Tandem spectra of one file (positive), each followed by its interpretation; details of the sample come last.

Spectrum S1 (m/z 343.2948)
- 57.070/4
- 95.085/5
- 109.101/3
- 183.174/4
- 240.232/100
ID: [M+H]+, C19H38N2O3, CCCCCCCCCCCC(=O)NCCC[N+](C)(C)CC(=O)[O-], Lauramidopropyl betaine [level 2] Chain, branch and double-bond positions are not determined.
Peak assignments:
- 240.232 C15H30NO+
- 183.174 C12H23O+
- 109.101 C8H13+
- 95.085 C7H11+
- 57.070 C4H9+

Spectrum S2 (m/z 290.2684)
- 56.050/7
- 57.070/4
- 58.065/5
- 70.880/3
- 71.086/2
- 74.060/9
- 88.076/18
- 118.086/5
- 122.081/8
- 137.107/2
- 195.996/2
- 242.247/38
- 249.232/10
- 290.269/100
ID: Composition C16H36NO3+; not identified further. Likely class: Organonitrogen compounds. (p = 0.99).
Peak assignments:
- 290.269 precursor
- 242.247 C15H32NO+ (loss of CH4O2)
- 122.081 C4H12NO3+
- 118.086 C5H12NO2+
- 88.076 C4H10NO+
- 74.060 C3H8NO+
- 71.086 C5H11+
- 58.065 C3H8N+
- 57.070 C4H9+
- 56.050 C3H6N+

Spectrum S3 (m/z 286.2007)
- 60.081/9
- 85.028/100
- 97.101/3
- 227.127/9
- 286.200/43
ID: Composition C15H28NO4+; not identified further. Likely class: Fatty Acyls. (p = 1.00).
Peak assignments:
- 286.200 precursor
- 227.127 C12H19O4+ (loss of C3H9N)
- 85.028 C4H5O2+
- 60.081 C3H10N+

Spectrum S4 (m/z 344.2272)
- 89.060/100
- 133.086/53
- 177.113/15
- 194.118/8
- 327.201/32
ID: Best structure, with high confidence: heptaethylene glycol, OCCOCCOCCOCCOCCOCCOCCO (C14H30O8, [M+NH4]+). Likely class: Organooxygen compounds. (p = 0.96).
Ranked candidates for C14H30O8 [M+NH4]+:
- heptaethylene glycol, OCCOCCOCCOCCOCCOCCOCCO 0.96
- something else 0.04
Peak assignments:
- 327.201 C14H31O8+ (loss of NH3)
- 177.113 C8H17O4+ (*CCOCCOCCOCCO)
- 133.086 C6H13O3+ (*CCOCCOCCO)
- 89.060 C4H9O2+ (*CCOCCO)

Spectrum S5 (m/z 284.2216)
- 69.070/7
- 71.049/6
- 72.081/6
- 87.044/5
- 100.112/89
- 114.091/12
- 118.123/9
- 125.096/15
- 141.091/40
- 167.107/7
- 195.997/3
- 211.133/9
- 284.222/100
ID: Ion formula probably C16H30NO3+. (p = 0.87).
Peak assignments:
- 284.222 precursor
- 211.133 C12H19O3+ (loss of C4H11N)
- 167.107 C10H15O2+
- 141.091 C8H13O2+
- 125.096 C8H13O+
- 118.123 C6H16NO+
- 114.091 C6H12NO+
- 100.112 C6H14N+
- 87.044 C4H7O2+
- 72.081 C4H10N+
- 71.049 C4H7O+
- 69.070 C5H9+

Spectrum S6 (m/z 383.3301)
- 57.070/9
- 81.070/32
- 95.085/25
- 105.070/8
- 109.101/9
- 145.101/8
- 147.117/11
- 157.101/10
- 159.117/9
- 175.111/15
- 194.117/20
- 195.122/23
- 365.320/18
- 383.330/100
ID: Composition C27H43O+; not identified further. (p = 0.99).
Ranked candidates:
- CC(C)CCCC(C)C1CCC2C3C(O)C(=O)C4CC(O)CCC4(C)C3CCC12C as [M+H-2H2O]+ 0.07
- 4beta,7alpha-dihydroxycholesterol, CC(C)CCCC(C)C1CCC2C3C(O)C=C4C(O)C(O)CCC4(C)C3CCC12C as [M+H-2H2O]+ 0.06
- cholestan-6-oxo-3,5-diol (LMST01010126), CC(C)CCCC(C)C1CCC2C3CC(=O)C4(O)CC(O)CCC4(C)C3CCC12C as [M+H-2H2O]+ 0.05
- Cholest-4,6-Dien-3-One, CC(C)CCCC(C)C1CCC2C3C=CC4=CC(=O)CCC4(C)C3CCC12C as [M+H]+ 0.04
- CC(C)CCCC(C)C1CCC2C3C(C=O)=C4C=CCCC4(C)C3CCC12C as [M+H]+ 0.03
- something else 0.75
Peak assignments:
- 383.330 precursor
- 365.320 C27H41+ (loss of H2O)
- 175.111 C12H15O+
- 159.117 C12H15+
- 157.101 C12H13+
- 147.117 C11H15+
- 145.101 C11H13+
- 109.101 C8H13+
- 105.070 C8H9+
- 95.085 C7H11+
- 81.070 C6H9+
- 57.070 C4H9+

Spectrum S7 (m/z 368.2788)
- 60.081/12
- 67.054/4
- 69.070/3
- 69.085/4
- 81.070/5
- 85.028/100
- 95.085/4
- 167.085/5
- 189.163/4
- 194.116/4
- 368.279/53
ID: Composition C21H38NO4+; not identified further. (p = 1.00).
Peak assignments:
- 368.279 precursor
- 167.085 C13H11+
- 85.028 C4H5O2+
- 81.070 C6H9+
- 67.054 C5H7+
- 60.081 C3H10N+

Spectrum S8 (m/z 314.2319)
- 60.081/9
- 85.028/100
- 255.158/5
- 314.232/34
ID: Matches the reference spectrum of CAR 10:1: C17H32NO4, ion [M]+.
Peak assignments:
- 314.232 precursor
- 255.158 C14H23O4+ (loss of C3H9N)
- 85.028 C4H5O2+
- 60.081 C3H10N+

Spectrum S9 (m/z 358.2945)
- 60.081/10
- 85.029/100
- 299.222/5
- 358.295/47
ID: Lipid: CAR 13:0 (C20H39NO4, [M+H]+).
Peak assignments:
- 358.295 precursor
- 299.222 C17H31O4+ (loss of C3H9N)
- 85.029 C4H5O2+
- 60.081 C3H10N+

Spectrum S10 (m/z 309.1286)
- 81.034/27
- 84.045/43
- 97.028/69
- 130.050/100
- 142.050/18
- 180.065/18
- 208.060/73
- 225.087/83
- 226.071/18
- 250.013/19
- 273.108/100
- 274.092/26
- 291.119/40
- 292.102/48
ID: Ion C11H21N2O8+, likely [M+H]+ of C11H20N2O8; structure open. Likely class: Carboxylic acids and derivatives. (p = 0.96).
Ranked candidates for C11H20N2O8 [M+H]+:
- NC(=O)CCC(NCC(=O)C(O)C(O)C(O)CO)C(=O)O 0.45
- NC(=O)CCC(NC(C=O)C(O)C(O)C(O)CO)C(=O)O (in silico) 0.03
- something else 0.52
Peak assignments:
- 292.102 C11H18NO8+ (loss of NH3)
- 291.119 C11H19N2O7+ (loss of H2O)
- 274.092 C11H16NO7+ (loss of H2O + NH3)
- 273.108 C11H17N2O6+ (loss of 2 H2O)
- 226.071 C10H12NO5+ (loss of CH9NO3)
- 225.087 C10H13N2O4+ (loss of CH8O4)
- 208.060 C10H10NO4+
- 180.065 C9H10NO3+
- 142.050 C6H8NO3+
- 130.050 C5H8NO3+
- 97.028 C5H5O2+
- 84.045 C4H6NO+
- 81.034 C5H5O+

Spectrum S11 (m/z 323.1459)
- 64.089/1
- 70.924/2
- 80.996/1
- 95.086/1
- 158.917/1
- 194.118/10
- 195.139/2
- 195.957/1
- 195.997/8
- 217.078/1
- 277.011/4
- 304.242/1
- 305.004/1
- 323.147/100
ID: No confident match or formula.

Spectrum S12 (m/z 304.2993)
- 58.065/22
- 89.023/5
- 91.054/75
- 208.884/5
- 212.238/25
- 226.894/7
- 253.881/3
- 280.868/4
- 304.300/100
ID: Benzododecinium, CCCCCCCCCCCC[N+](C)(C)Cc1ccccc1 or a close isomer (C21H38N, [M]+). Likely class: Benzene and substituted derivatives. (p = 0.95).
Ranked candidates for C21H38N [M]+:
- Benzododecinium, CCCCCCCCCCCC[N+](C)(C)Cc1ccccc1 0.95
- something else 0.05
Peak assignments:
- 304.300 precursor
- 212.238 C14H30N+ (loss of C7H8)
- 91.054 C7H7+
- 58.065 C3H8N+

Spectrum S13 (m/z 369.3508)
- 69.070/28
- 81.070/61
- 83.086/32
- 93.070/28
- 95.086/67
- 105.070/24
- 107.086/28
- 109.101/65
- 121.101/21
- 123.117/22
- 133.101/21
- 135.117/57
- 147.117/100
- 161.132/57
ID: Composition C27H45+; not identified further. Likely class: Steroids and steroid derivatives. (p = 1.00).
Peak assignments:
- 161.132 C12H17+
- 147.117 C11H15+
- 135.117 C10H15+
- 133.101 C10H13+
- 123.117 C9H15+
- 121.101 C9H13+
- 109.101 C8H13+
- 107.086 C8H11+
- 105.070 C8H9+
- 95.086 C7H11+
- 93.070 C7H9+
- 83.086 C6H11+
- 81.070 C6H9+
- 69.070 C5H9+

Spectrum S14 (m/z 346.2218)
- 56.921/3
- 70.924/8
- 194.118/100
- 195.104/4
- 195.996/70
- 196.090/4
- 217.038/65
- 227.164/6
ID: Unknown.

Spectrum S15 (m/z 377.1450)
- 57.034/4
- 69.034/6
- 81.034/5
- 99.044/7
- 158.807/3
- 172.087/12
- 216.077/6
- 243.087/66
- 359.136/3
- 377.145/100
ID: Riboflavin, C17H20N4O6, [M+H]+, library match (level 2). SMILES OC(Cn1c2nc(=O)nc(O)c-2nc2cc(C)c(C)cc21)C(O)C(O)CO. Class: Organoheterocyclic compounds > Pteridines and derivatives.
Peak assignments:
- 377.145 precursor
- 359.136 C17H19N4O5+ (loss of H2O)
- 216.077 C11H10N3O2+
- 172.087 C10H10N3+
- 99.044 C5H7O2+
- 81.034 C5H5O+
- 69.034 C4H5O+
- 57.034 C3H5O+

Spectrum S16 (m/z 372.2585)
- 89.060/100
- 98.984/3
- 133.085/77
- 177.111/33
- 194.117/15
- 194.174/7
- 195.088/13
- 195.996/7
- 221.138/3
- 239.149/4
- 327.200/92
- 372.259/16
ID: Ion C16H38NO8+, likely [M+NH4]+ of C16H34O8; structure open. Likely class: Organooxygen compounds. (p = 0.93).
Ranked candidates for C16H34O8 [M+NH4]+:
- CCOCCOCCOCCOCCOCCOCCOCCO 0.20
- something else 0.80
Peak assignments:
- 372.259 precursor
- 327.200 C14H31O8+ (loss of C2H7N)
- 194.117 C11H16NO2+
- 177.111 C8H17O4+
- 133.085 C6H13O3+
- 89.060 C4H9O2+

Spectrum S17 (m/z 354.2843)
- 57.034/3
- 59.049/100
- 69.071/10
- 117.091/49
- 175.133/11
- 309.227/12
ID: Ion C17H40NO6+, likely [M+NH4]+ of C17H36O6; structure open. Likely class: Organooxygen compounds. (p = 0.97).
Ranked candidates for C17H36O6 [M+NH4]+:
- CCOCC(C)OCC(C)OCC(C)OCC(C)OCC(C)O 0.46
- CCOC(C)COC(C)COC(C)COC(C)COC(C)CO 0.29
- something else 0.25
Peak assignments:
- 309.227 C15H33O6+ (loss of C2H7N)
- 175.133 C9H19O3+
- 117.091 C6H13O2+
- 59.049 C3H7O+

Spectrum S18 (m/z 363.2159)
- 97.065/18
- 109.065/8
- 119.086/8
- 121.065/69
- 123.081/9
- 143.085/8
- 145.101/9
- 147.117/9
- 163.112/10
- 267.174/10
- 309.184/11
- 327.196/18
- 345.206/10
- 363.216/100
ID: Level 2: Hydrocortisone | C21H30O5 | [M+H]+ | CC12CCC(=O)C=C1CCC1C2C(O)CC2(C)C1CCC2(O)C(=O)CO. Class: Steroids and steroid derivatives.
Peak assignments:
- 363.216 precursor
- 345.206 C21H29O4+ (loss of H2O)
- 327.196 C21H27O3+ (loss of 2 H2O)
- 309.184 C21H25O2+ (loss of 3 H2O)
- 267.174 C19H23O+ (loss of C2H8O4)
- 163.112 C11H15O+
- 147.117 C11H15+
- 145.101 C11H13+
- 143.085 C11H11+
- 123.081 C8H11O+
- 121.065 C8H9O+
- 119.086 C9H11+
- 109.065 C7H9O+
- 97.065 C6H9O+

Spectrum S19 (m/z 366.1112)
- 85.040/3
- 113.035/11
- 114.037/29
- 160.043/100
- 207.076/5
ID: Ion C16H20N3O5S+, likely [M+H]+ of C16H19N3O5S; structure open. Likely class: Peptidomimetics. (p = 0.99).
Ranked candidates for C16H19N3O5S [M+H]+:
- amoxicillin diketopiperazine, CC1(C)SC(C2NC(=O)C(c3ccc(O)cc3)NC2=O)NC1C(=O)O 0.18
- something else 0.82
Peak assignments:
- 207.076 C10H11N2O3+
- 160.043 C6H10NO2S+
- 114.037 C5H8NS+
- 113.035 C4H5N2O2+

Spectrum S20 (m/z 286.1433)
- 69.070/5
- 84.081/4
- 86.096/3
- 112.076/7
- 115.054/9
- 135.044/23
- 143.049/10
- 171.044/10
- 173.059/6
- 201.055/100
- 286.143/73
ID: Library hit: Piperine; C17H19NO3; [M+H]+; O=C(C=CC=Cc1ccc2c(c1)OCO2)N1CCCCC1.
Peak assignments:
- 286.143 precursor
- 201.055 C12H9O3+ (*C(=O)C=CC=Cc1ccc2c(c1)OCO2)
- 173.059 C11H9O2+ (*C=CC=Cc1ccc2c(c1)OCO2)
- 171.044 C11H7O2+
- 143.049 C10H7O+
- 135.044 C8H7O2+
- 115.054 C9H7+
- 112.076 C6H10NO+ (*C(=O)N1CCCCC1)
- 86.096 C5H12N+ (*N1CCCCC1)
- 84.081 C5H10N+ tetrahydropyridinium (piperidine type)
- 69.070 C5H9+

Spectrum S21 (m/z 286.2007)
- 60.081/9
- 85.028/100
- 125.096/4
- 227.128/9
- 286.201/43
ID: Composition C15H28NO4+; not identified further. Likely class: Fatty Acyls. (p = 1.00).
Peak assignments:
- 286.201 precursor
- 227.128 C12H19O4+ (loss of C3H9N)
- 85.028 C4H5O2+
- 60.081 C3H10N+

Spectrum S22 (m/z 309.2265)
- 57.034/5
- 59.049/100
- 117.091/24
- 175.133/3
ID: Ion C15H33O6+, likely [M+H]+ of C15H32O6; structure open. Likely class: Organooxygen compounds. (p = 1.00).
Ranked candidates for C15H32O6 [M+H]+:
- PPG (5), CC(O)COC(C)COC(C)COC(C)COC(C)CO 0.28
- CC(O)COCC(C)OC(C)COCC(C)OC(C)CO 0.08
- CC(O)COC(C)COCC(C)OCC(C)OCC(C)O 0.04
- OCCCOCCCOCCCOCCCOCCCO 0.03
- something else 0.57
Peak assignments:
- 117.091 C6H13O2+
- 59.049 C3H7O+
- 57.034 C3H5O+

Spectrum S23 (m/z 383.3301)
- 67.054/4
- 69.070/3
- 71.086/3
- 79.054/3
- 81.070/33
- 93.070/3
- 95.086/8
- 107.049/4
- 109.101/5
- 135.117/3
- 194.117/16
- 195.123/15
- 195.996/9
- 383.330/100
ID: Composition C27H43O+; not identified further. (p = 0.97).
Ranked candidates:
- 7alpha,25-dihydroxycholesterol, CC(CCCC(C)(C)O)C1CCC2C3C(O)C=C4CC(O)CCC4(C)C3CCC12C as [M+H-2H2O]+ 0.27
- alfacalcidol, C=C1C(=CC=C2CCCC3(C)C2CCC3C(C)CCCC(C)C)CC(O)CC1O as [M+H-H2O]+ 0.11
- C=C1CCC2CC12C(=O)C=C1CCCC2(C)C1CCC2C(C)CCCC(C)C as [M+H]+ 0.07
- CC(C)CCCC(C)C1CCC2C3=CC=C4CC(=O)CCC4(C)C3CCC21C as [M+H]+ 0.07
- something else 0.48
Peak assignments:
- 383.330 precursor
- 135.117 C10H15+
- 109.101 C8H13+
- 107.049 C7H7O+
- 95.086 C7H11+
- 93.070 C7H9+
- 81.070 C6H9+
- 79.054 C6H7+
- 71.086 C5H11+
- 69.070 C5H9+
- 67.054 C5H7+

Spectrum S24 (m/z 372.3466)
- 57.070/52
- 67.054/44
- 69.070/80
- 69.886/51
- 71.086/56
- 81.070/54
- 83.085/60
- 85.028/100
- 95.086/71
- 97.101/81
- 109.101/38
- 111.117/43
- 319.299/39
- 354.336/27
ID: Composition C22H46NO3+; not identified further. (p = 0.99).
Peak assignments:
- 354.336 C22H44NO2+ (loss of H2O)
- 319.299 C22H39O+ (loss of 2 H2O + NH3)
- 111.117 C8H15+
- 109.101 C8H13+
- 97.101 C7H13+
- 95.086 C7H11+
- 85.028 C4H5O2+
- 83.085 C6H11+
- 81.070 C6H9+
- 71.086 C5H11+
- 69.070 C5H9+
- 67.054 C5H7+
- 57.070 C4H9+

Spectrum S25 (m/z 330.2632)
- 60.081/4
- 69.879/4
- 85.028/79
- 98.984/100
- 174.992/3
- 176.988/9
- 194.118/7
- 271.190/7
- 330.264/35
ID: Fragments are those of a acylcarnitine. Mass fits CAR 11:0, C18H35NO4, as [M+H]+. The spectrum gives chain length, not branching or attachment site.
Peak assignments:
- 330.264 precursor
- 271.190 C15H27O4+ (loss of C3H9N)
- 85.028 C4H5O2+
- 60.081 C3H10N+

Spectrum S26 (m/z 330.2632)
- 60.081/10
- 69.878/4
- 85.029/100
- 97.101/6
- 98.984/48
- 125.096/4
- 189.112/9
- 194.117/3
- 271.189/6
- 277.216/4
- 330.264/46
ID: Level 3: CAR 11:0 | C18H35NO4 | [M+H]+.
Peak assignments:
- 330.264 precursor
- 277.216 C18H29O2+ (loss of 2 H2O + NH3)
- 271.189 C15H27O4+ (loss of C3H9N)
- 189.112 C9H17O4+
- 125.096 C8H13O+
- 97.101 C7H13+
- 85.029 C4H5O2+
- 60.081 C3H10N+

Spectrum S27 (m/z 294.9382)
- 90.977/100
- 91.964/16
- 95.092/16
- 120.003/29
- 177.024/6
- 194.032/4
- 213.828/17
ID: No annotation.

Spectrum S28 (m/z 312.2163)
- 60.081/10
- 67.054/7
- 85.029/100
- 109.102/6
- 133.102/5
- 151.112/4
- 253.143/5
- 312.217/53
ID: Fragments are those of a acylcarnitine. Mass fits CAR 10:2, C17H29NO4, as [M+H]+. Double-bond position and branching are not determined.
Peak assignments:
- 312.217 precursor
- 253.143 C14H21O4+ (loss of C3H9N)
- 133.102 C10H13+
- 109.102 C8H13+
- 85.029 C4H5O2+
- 67.054 C5H7+
- 60.081 C3H10N+

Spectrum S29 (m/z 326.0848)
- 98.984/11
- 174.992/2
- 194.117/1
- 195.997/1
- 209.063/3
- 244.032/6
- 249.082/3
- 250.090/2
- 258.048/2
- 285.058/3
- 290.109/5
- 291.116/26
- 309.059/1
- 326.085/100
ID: Best structure, with high confidence: Midazolam, Cc1ncc2n1-c1ccc(Cl)cc1C(c1ccccc1F)=NC2 (C18H13ClFN3, [M+H]+). Likely class: Benzodiazepines. (p = 0.94).
Ranked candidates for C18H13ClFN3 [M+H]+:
- Midazolam, Cc1ncc2n1-c1ccc(Cl)cc1C(c1ccccc1F)=NC2 0.94
- something else 0.06
Peak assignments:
- 326.085 precursor
- 309.059 C18H11ClFN2+ (loss of NH3)
- 291.116 C18H14FN3+•
- 290.109 C18H13FN3+ (loss of HCl)
- 285.058 C16H11ClFN2+ (loss of C2H3N)
- 258.048 C15H10ClFN+ (loss of C3H4N2)
- 249.082 C16H10FN2+ (loss of C2H4ClN)
- 244.032 C14H8ClFN+ (loss of C4H6N2)
- 209.063 C14H8FN+•

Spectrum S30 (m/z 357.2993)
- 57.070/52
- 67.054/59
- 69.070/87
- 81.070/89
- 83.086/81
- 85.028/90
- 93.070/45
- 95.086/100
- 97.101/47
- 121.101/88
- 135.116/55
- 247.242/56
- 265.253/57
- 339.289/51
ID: Lipid MG 18:1 (C21H40O4, [M+H]+); chains and positions are not fixed. (p = 0.95).
Peak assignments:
- 339.289 C21H39O3+ (loss of H2O)
- 265.253 C18H33O+ (loss of C3H8O3)
- 247.242 C18H31+
- 135.116 C10H15+
- 121.101 C9H13+
- 97.101 C7H13+
- 95.086 C7H11+
- 93.070 C7H9+
- 85.028 C4H5O2+
- 83.086 C6H11+
- 81.070 C6H9+
- 69.070 C5H9+
- 67.054 C5H7+
- 57.070 C4H9+
